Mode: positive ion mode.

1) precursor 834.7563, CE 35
89.0597 <9.4%>, 95.0855 <18.7%> = C7H11+, 97.1011 <6.7%> = C7H13+, 109.1012 <12.2%> = C8H13+, 121.1012 <7.8%> = C9H13+
123.1169 <6.8%> = C9H15+, 133.0859 <11.0%>, 135.1169 <8.3%> = C10H15+, 177.1125 <5.1%>, 237.2218 <4.9%> = C16H29O+
265.2530 <5.2%> = C18H33O+, 535.4734 <86.3%> = C34H63O4+, 537.4892 <21.6%> = C34H65O4+, 547.4738 <20.0%> = C35H63O4+, 549.4891 <25.7%> = C35H65O4+
561.4886 <24.3%> = C36H65O4+, 563.5046 <100.0%> = C36H67O4+, 575.5046 <77.6%> = C37H67O4+, 577.5195 <5.1%> = C37H69O4+, 589.5217 <8.9%> = C38H69O4+
591.5367 <8.1%> = C38H71O4+, 603.5369 <6.4%> = C39H71O4+
triacylglycerol; TG 49:2; C52H96O6; [M+NH4]+. Eluted at 12.1 min.

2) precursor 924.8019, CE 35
95.0857 <15.4%> = C7H11+, 97.1011 <9.3%> = C7H13+, 104.0619 <9.6%>, 107.0856 <13.4%> = C8H11+, 109.1011 <12.7%> = C8H13+
111.1227 <9.4%>, 133.0860 <26.6%>, 133.8653 <12.4%>, 135.1169 <12.5%> = C10H15+, 136.9667 <10.4%>
161.1326 <15.0%> = C12H17+, 165.0912 <28.6%> = C10H13O2+, 293.8113 <14.1%>, 442.3820 <13.9%> = C30H50O2+•, 601.5201 <71.1%> = C39H69O4+
623.0204 <14.2%>, 625.5195 <55.6%> = C41H69O4+, 627.5363 <100.0%> = C41H71O4+, 669.7053 <14.7%>, 907.7780 <23.2%> = C59H103O6+ (loss of NH3)
[M+NH4]+ of TG 56:6, C59H102O6 (rule-based lipid annotation). Eluted at 12.1 min.

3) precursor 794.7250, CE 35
95.0855 <10.2%> = C7H11+, 109.1011 <5.6%> = C8H13+, 123.1167 <4.5%> = C9H15+, 509.4572 <9.3%> = C32H61O4+, 523.4732 <61.0%> = C33H63O4+
537.4887 <100.0%> = C34H65O4+, 551.5046 <10.7%> = C35H67O4+
Tentative composition C49H96NO6+. Eluted at 12.1 min.

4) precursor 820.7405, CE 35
89.0598 <16.0%>, 95.0856 <12.8%> = C7H11+, 97.1012 <7.8%> = C7H13+, 109.1013 <9.4%> = C8H13+, 121.1013 <7.3%> = C9H13+
123.1168 <7.3%> = C9H15+, 133.0859 <10.8%>, 165.0912 <8.1%> = C10H13O2+, 177.1129 <10.2%>, 219.2108 <7.1%> = C16H27+
311.2588 <8.7%> = C19H35O3+, 313.2750 <12.3%> = C19H37O3+, 521.4576 <43.6%> = C33H61O4+, 523.4737 <27.0%> = C33H63O4+, 535.4745 <12.1%> = C34H63O4+
547.4738 <69.2%> = C35H63O4+, 549.4894 <100.0%> = C35H65O4+, 549.5342 <8.6%>, 563.5055 <7.5%> = C36H67O4+, 575.5054 <24.6%> = C37H67O4+
577.5203 <59.8%> = C37H69O4+, 760.7096 <10.6%>
Level 3: TG 48:2 | C51H94O6 | [M+NH4]+. Eluted at 12.1 min.

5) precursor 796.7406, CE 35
95.0855 <13.1%> = C7H11+, 97.1012 <4.2%> = C7H13+, 109.1012 <8.5%> = C8H13+, 123.1167 <7.3%> = C9H15+, 133.0861 <4.1%>
137.1326 <4.5%> = C10H17+, 509.4579 <4.8%> = C32H61O4+, 510.4607 <10.1%>, 523.4732 <30.1%> = C33H63O4+, 524.4770 <54.2%>
537.4886 <45.4%> = C34H65O4+, 538.4924 <100.0%>, 551.5036 <5.6%> = C35H67O4+, 552.5084 <13.0%>
[M+NH4]+ of TG 46:0, C49H94O6 (rule-based lipid annotation). Eluted at 12.1 min.

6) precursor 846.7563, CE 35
93.0699 <7.4%> = C7H9+, 95.0855 <17.0%> = C7H11+, 107.0856 <6.5%> = C8H11+, 109.1012 <10.7%> = C8H13+, 121.1012 <16.2%> = C9H13+
123.1170 <5.4%> = C9H15+, 135.1169 <8.8%> = C10H15+, 137.1327 <5.3%> = C10H17+, 149.1325 <5.9%> = C11H17+, 265.2529 <5.5%> = C18H33O+
311.2575 <7.3%> = C19H35O3+, 313.2738 <10.8%> = C19H37O3+, 339.2903 <10.3%> = C21H39O3+, 547.4732 <70.0%> = C35H63O4+, 549.4887 <51.2%> = C35H65O4+
551.5046 <23.1%> = C35H67O4+, 561.4904 <9.5%> = C36H65O4+, 573.4890 <68.5%> = C37H65O4+, 575.5046 <100.0%> = C37H67O4+, 577.5210 <24.4%> = C37H69O4+
601.5215 <9.4%> = C39H69O4+, 603.5367 <19.8%> = C39H71O4+
Level 3: TG 50:3 | C53H96O6 | [M+NH4]+. Eluted at 12.1 min.

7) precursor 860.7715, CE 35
95.0855 <20.4%> = C7H11+, 97.1012 <7.1%> = C7H13+, 107.0854 <5.5%> = C8H11+, 109.1011 <9.2%> = C8H13+, 111.1167 <4.5%> = C8H15+
121.1013 <9.4%> = C9H13+, 123.1168 <6.1%> = C9H15+, 133.0859 <10.9%>, 135.1167 <5.3%> = C10H15+, 151.1487 <4.6%> = C11H19+
177.1124 <7.7%>, 237.2216 <5.5%> = C16H29O+, 339.2902 <6.1%> = C21H39O3+, 561.4886 <100.0%> = C36H65O4+, 563.5038 <56.1%> = C36H67O4+
573.4880 <16.0%> = C37H65O4+, 575.5042 <55.1%> = C37H67O4+, 587.5076 <6.6%>, 589.5199 <55.4%> = C38H69O4+, 601.5198 <41.5%> = C39H69O4+
603.5332 <7.3%> = C39H71O4+, 843.6388 <8.0%>
[M+NH4]+ of TG 51:3, C54H98O6 (rule-based lipid annotation). Eluted at 12.1 min.

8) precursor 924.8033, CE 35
95.0856 <31.5%> = C7H11+, 101.0065 <16.9%>, 109.1012 <47.4%> = C8H13+, 133.0861 <38.9%>, 157.9942 <28.5%>
165.0912 <43.0%> = C10H13O2+, 185.1328 <28.7%> = C14H17+, 239.8213 <29.1%>, 257.9548 <29.2%>, 284.0013 <31.9%>
439.7170 <33.5%>, 452.3361 <35.4%> = C26H46NO5+, 473.3271 <34.7%> = C29H45O5+, 511.8995 <38.5%>, 575.5038 <34.0%> = C37H67O4+
601.5182 <95.0%> = C39H69O4+, 621.1733 <38.1%>, 625.5217 <100.0%> = C41H69O4+, 627.5358 <74.4%> = C41H71O4+, 760.7541 <36.1%> = C50H98NO3+
801.5474 <38.8%>, 907.7764 <39.2%> = C59H103O6+ (loss of NH3)
Composition C59H106NO6+; not identified further. Likely class: Glycerolipids. Estimated probability 1.00. Eluted at 12.2 min.

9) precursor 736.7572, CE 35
165.0911 <4.3%>, 308.3322 <6.4%> = C21H42N+, 322.3478 <4.7%> = C22H44N+, 340.3590 <9.1%>, 350.3791 <8.6%> = C24H48N+
368.3906 <17.2%>, 396.4219 <9.6%>, 691.5981 <5.4%>, 700.7396 <4.1%>, 718.7456 <100.0%> = C48H96NO2+ (loss of H2O)
736.7520 <18.0%> = C48H98NO3+ (precursor)
Likely formula C48H97NO3 ([M+H]+, ion C48H98NO3+). Likely class: Sphingolipids. Estimated probability 0.97. Eluted at 12.2 min.

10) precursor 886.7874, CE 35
95.0370 <5.2%>, 95.0856 <20.3%> = C7H11+, 109.1013 <11.2%> = C8H13+, 121.1013 <7.0%> = C9H13+, 123.1554 <7.1%>
133.8523 <6.9%>, 137.1326 <9.1%> = C10H17+, 142.9334 <7.0%>, 174.9738 <7.7%>, 195.9099 <9.8%>
222.0495 <8.5%>, 264.2681 <12.1%> = C18H34N+, 331.0434 <9.4%>, 394.1860 <9.5%>, 537.5300 <10.9%>
572.0574 <9.6%>, 587.5046 <34.2%> = C38H67O4+, 589.5203 <100.0%> = C38H69O4+, 599.5040 <37.3%> = C39H67O4+, 601.5211 <35.4%> = C39H69O4+
646.6129 <14.1%> = C42H80NO3+, 783.6083 <9.5%>
[M+NH4]+ of TG 53:4, C56H100O6 (rule-based lipid annotation). Sum composition; the individual chains are not resolved. Eluted at 12.2 min.

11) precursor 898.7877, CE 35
93.0699 <8.6%> = C7H9+, 95.0856 <12.8%> = C7H11+, 97.1014 <5.6%> = C7H13+, 107.0856 <5.4%> = C8H11+, 109.1012 <7.3%> = C8H13+
121.1013 <12.0%> = C9H13+, 135.1171 <8.5%> = C10H15+, 161.1329 <5.5%> = C12H17+, 261.2222 <5.6%> = C18H29O+, 265.2521 <5.3%> = C18H33O+
287.2380 <4.3%> = C20H31O+, 339.2907 <12.8%> = C21H39O3+, 389.1173 <4.3%>, 469.3675 <4.7%> = C31H49O3+, 470.3703 <5.5%>
577.5228 <11.3%> = C40H67NO+•, 597.4901 <8.9%> = C39H65O4+, 599.5047 <100.0%> = C39H67O4+, 601.5204 <89.4%> = C39H69O4+, 603.5364 <57.4%> = C39H71O4+
625.5187 <9.1%> = C41H69O4+, 881.7612 <6.4%> = C57H101O6+ (loss of NH3)
Lipid: TG 54:5 (C57H100O6, [M+NH4]+). Eluted at 12.2 min.

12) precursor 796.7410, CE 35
95.0855 <10.4%> = C7H11+, 109.1012 <7.6%> = C8H13+, 123.1167 <4.9%> = C9H15+, 509.4573 <15.6%> = C32H61O4+, 523.4734 <81.7%> = C33H63O4+
537.4889 <100.0%> = C34H65O4+, 551.5045 <20.1%> = C35H67O4+, 565.5201 <6.6%> = C36H69O4+
[M+NH4]+ of TG 46:0, C49H94O6 (rule-based lipid annotation). Eluted at 12.2 min.

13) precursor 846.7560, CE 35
93.0702 <11.0%> = C7H9+, 95.0856 <25.3%> = C7H11+, 109.1014 <21.0%> = C8H13+, 121.1014 <10.5%> = C9H13+, 219.8923 <8.9%>
237.2225 <9.5%> = C16H29O+, 339.2897 <11.2%> = C21H39O3+, 344.8842 <9.4%>, 345.2128 <9.3%>, 474.8663 <9.7%>
530.6198 <9.7%>, 547.4735 <63.0%> = C35H63O4+, 549.4894 <73.8%> = C35H65O4+, 549.7704 <10.0%>, 551.5063 <18.9%>
561.4890 <24.0%> = C36H65O4+, 573.4896 <44.5%> = C37H65O4+, 575.5050 <100.0%> = C37H67O4+, 577.5195 <45.3%> = C37H69O4+, 589.5195 <13.4%> = C38H69O4+
600.1055 <9.0%>, 603.5356 <18.5%> = C39H71O4+
Likely formula C53H96O6 ([M+NH4]+, ion C53H100NO6+). Likely class: Glycerolipids. Estimated probability 0.99. Eluted at 12.2 min.

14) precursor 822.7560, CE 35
89.0597 <4.2%>, 95.0856 <14.0%> = C7H11+, 97.1012 <4.8%> = C7H13+, 109.1012 <9.4%> = C8H13+, 123.1170 <6.1%> = C9H15+
265.2532 <4.0%> = C18H33O+, 523.4735 <54.8%> = C33H63O4+, 535.4738 <21.6%> = C34H63O4+, 537.4891 <13.3%> = C34H65O4+, 549.4891 <32.1%> = C35H65O4+
551.5045 <30.0%> = C35H67O4+, 563.5047 <100.0%> = C36H67O4+, 577.5193 <9.6%> = C37H69O4+, 591.5367 <5.6%> = C38H71O4+
[M+NH4]+ of TG 48:1, C51H96O6 (rule-based lipid annotation). Sum composition; the individual chains are not resolved. Eluted at 12.2 min.

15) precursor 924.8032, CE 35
95.0856 <40.9%> = C7H11+, 97.1014 <30.7%> = C7H13+, 101.0773 <16.4%>, 109.1013 <36.6%> = C8H13+, 115.0104 <18.2%>
119.0850 <25.0%> = C9H11+, 120.0014 <22.3%>, 121.1013 <37.4%> = C9H13+, 123.1084 <20.1%>, 133.0862 <48.2%>
154.1710 <26.2%>, 155.8874 <29.3%>, 165.0910 <29.5%> = C10H13O2+, 275.2768 <28.2%>, 342.6935 <34.7%>
387.0979 <28.7%>, 575.5032 <95.2%> = C37H67O4+, 625.5203 <100.0%> = C41H69O4+, 627.5343 <98.4%> = C41H71O4+, 651.5377 <80.1%> = C43H71O4+
Lipid: TG 56:6 (C59H102O6, [M+NH4]+). Eluted at 12.2 min.

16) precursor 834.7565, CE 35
89.0597 <11.7%>, 93.0699 <5.3%> = C7H9+, 95.0855 <22.2%> = C7H11+, 97.1011 <8.9%> = C7H13+, 107.0858 <5.7%> = C8H11+
109.1011 <14.0%> = C8H13+, 121.1012 <11.9%> = C9H13+, 123.1168 <10.4%> = C9H15+, 133.0859 <15.1%>, 135.1167 <9.6%> = C10H15+
177.1124 <7.7%>, 535.4733 <78.7%> = C34H63O4+, 537.4893 <33.7%> = C34H65O4+, 547.4736 <18.7%> = C35H63O4+, 549.4886 <55.0%> = C35H65O4+
561.4886 <74.8%> = C36H65O4+, 563.4535 <5.2%>, 563.5042 <100.0%> = C36H67O4+, 575.5042 <74.7%> = C37H67O4+, 577.5198 <27.4%> = C37H69O4+
589.5199 <14.2%> = C38H69O4+, 591.5355 <15.1%> = C38H71O4+
triacylglycerol; TG 49:2; C52H96O6; [M+NH4]+. Only the total of carbons and double bonds is known. Eluted at 12.2 min.

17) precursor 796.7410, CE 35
95.0855 <9.7%> = C7H11+, 109.1011 <6.0%> = C8H13+, 123.1168 <4.8%> = C9H15+, 495.4427 <4.0%> = C31H59O4+, 509.4578 <13.7%> = C32H61O4+
523.4733 <87.7%> = C33H63O4+, 537.4889 <100.0%> = C34H65O4+, 551.5045 <24.3%> = C35H67O4+, 565.5211 <6.6%> = C36H69O4+
Level 3: TG 46:0 | C49H94O6 | [M+NH4]+. Eluted at 12.3 min.

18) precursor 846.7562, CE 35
90.1195 <6.6%>, 93.0758 <8.2%>, 95.0856 <20.0%> = C7H11+, 107.0857 <9.8%> = C8H11+, 121.1013 <19.9%> = C9H13+
121.9349 <9.1%>, 123.1171 <14.6%> = C9H15+, 141.9761 <16.1%>, 147.1172 <12.5%> = C11H15+, 150.1547 <11.5%>
161.1329 <11.9%> = C12H17+, 254.1879 <17.9%>, 297.8378 <14.3%>, 547.4720 <56.3%> = C35H63O4+, 549.4894 <58.8%> = C35H65O4+
561.4888 <18.0%> = C36H65O4+, 573.4876 <38.8%> = C37H65O4+, 575.5042 <100.0%> = C37H67O4+, 575.9583 <16.1%>, 577.5190 <47.2%> = C37H69O4+
Likely formula C53H96O6 ([M+NH4]+, ion C53H100NO6+). Likely class: Glycerolipids. Estimated probability 1.00. Eluted at 12.3 min.

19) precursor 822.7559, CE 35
89.0597 <4.1%>, 95.0853 <10.9%> = C7H11+, 97.1010 <6.4%> = C7H13+, 109.1010 <9.0%> = C8H13+, 111.1166 <5.3%> = C8H15+
123.1167 <6.9%> = C9H15+, 523.4734 <64.1%> = C33H63O4+, 535.4735 <25.8%> = C34H63O4+, 537.4892 <18.1%> = C34H65O4+, 549.4891 <53.3%> = C35H65O4+
551.5048 <41.9%> = C35H67O4+, 563.5046 <100.0%> = C36H67O4+, 577.5201 <24.7%> = C37H69O4+, 591.5355 <6.0%> = C38H71O4+
Lipid: TG 48:1 (C51H96O6, [M+NH4]+). Eluted at 12.3 min.

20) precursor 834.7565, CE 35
89.0596 <10.6%>, 95.0855 <14.7%> = C7H11+, 97.1012 <6.9%> = C7H13+, 109.1012 <11.7%> = C8H13+, 121.1010 <9.5%> = C9H13+
123.1168 <8.0%> = C9H15+, 133.0859 <15.5%>, 135.1169 <9.3%> = C10H15+, 177.1121 <6.0%>, 237.2215 <6.5%> = C16H29O+
521.4578 <5.1%> = C33H61O4+, 535.4734 <63.6%> = C34H63O4+, 537.4881 <21.3%> = C34H65O4+, 547.4731 <19.6%> = C35H63O4+, 549.4888 <49.3%> = C35H65O4+
549.5350 <5.7%>, 561.4889 <61.1%> = C36H65O4+, 563.5044 <100.0%> = C36H67O4+, 575.5045 <38.9%> = C37H67O4+, 577.5199 <45.2%> = C37H69O4+
589.5201 <14.0%> = C38H69O4+, 591.5369 <11.7%> = C38H71O4+
triacylglycerol; TG 49:2; C52H96O6; [M+NH4]+. Eluted at 12.3 min.

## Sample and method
Organism or sample type: Homo sapiens
Acquired on: Obitrap ID-X Tribrid
Run details: material: tibial bone; clinical group: deceased body donor; time: 219 days post-mortem; decomposition stage: Skeletonised; method: reversed-phase C18, positive ESI, lipidomics
Data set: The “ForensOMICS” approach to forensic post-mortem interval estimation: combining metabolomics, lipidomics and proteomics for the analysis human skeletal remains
